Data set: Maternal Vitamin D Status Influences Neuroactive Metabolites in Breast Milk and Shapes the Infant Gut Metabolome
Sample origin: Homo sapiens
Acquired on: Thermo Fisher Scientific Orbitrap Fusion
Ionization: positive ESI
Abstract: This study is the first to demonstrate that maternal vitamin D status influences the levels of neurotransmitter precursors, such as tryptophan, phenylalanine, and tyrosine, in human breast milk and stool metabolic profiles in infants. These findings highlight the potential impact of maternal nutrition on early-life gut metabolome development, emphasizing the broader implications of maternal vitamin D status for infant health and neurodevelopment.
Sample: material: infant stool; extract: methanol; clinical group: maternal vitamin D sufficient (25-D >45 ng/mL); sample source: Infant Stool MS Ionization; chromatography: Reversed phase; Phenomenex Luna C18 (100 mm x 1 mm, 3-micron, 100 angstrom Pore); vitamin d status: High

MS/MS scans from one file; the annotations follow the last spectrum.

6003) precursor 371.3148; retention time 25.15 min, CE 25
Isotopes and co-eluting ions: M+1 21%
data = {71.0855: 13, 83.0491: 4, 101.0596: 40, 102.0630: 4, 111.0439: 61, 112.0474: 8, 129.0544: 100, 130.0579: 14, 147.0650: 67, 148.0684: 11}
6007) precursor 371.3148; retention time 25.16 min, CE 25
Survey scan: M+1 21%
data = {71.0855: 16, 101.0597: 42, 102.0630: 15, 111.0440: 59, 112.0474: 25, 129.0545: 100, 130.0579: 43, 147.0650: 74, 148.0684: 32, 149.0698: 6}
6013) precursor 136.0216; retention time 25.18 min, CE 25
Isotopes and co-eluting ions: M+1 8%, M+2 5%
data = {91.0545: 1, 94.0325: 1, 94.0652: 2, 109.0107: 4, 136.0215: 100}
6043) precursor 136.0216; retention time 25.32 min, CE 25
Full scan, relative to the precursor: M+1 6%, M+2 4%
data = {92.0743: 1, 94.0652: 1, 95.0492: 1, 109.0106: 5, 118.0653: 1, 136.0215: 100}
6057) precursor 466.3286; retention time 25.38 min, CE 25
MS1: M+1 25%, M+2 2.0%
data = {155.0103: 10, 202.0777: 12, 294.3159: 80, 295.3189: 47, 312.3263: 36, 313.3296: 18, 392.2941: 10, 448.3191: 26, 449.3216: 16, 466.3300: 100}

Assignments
6003 (371.3148): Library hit: Di(2-ethylhexyl) adipate; C22H42O4; [M+H]+; CCCCC(CC)COC(=O)CCCCC(=O)OCC(CC)CCCC. Compound class: Fatty Acyls.
Annotated peaks: m/z 147.0650 C6H11O4+; m/z 129.0544 C6H9O3+; m/z 111.0439 C6H7O2+; m/z 101.0596 C5H9O2+; m/z 83.0491 C5H7O+; m/z 71.0855 C5H11+
6007 (371.3148): C22H42O4, [M+H]+: Di(2-ethylhexyl) adipate or an isomer (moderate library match). CCCCC(CC)COC(=O)CCCCC(=O)OCC(CC)CCCC. Compound class: Fatty Acyls.
Annotated peaks: m/z 147.0650 C6H11O4+; m/z 129.0545 C6H9O3+; m/z 111.0440 C6H7O2+; m/z 101.0597 C5H9O2+; m/z 71.0855 C5H11+
6013 (136.0216): The ion is C7H6NS+.
Annotated peaks: m/z 136.0215 C7H6NS+ precursor; m/z 109.0107 C6H5S+ (loss of HCN)
6043 (136.0216): The ion is C7H6NS+.
Annotated peaks: m/z 136.0215 C7H6NS+ precursor; m/z 109.0106 C6H5S+ (loss of HCN)
6057 (466.3286): Likely formula C23H48NO6P ([M+H]+, ion C23H49NO6P+). Class: Glycerophospholipids.
Annotated peaks: m/z 466.3300 C23H49NO6P+ precursor; m/z 448.3191 C23H47NO5P+ (loss of H2O); m/z 312.3263 C20H42NO+; m/z 294.3159 C20H40N+; m/z 155.0103 C3H8O5P+
Possible structures for C23H48NO6P [M+H]+ (probability): 9% CCCCCCCCC=CCCCCCCCCNCCOP(=O)(O)OCC(O)CO (in silico); 91% not listed
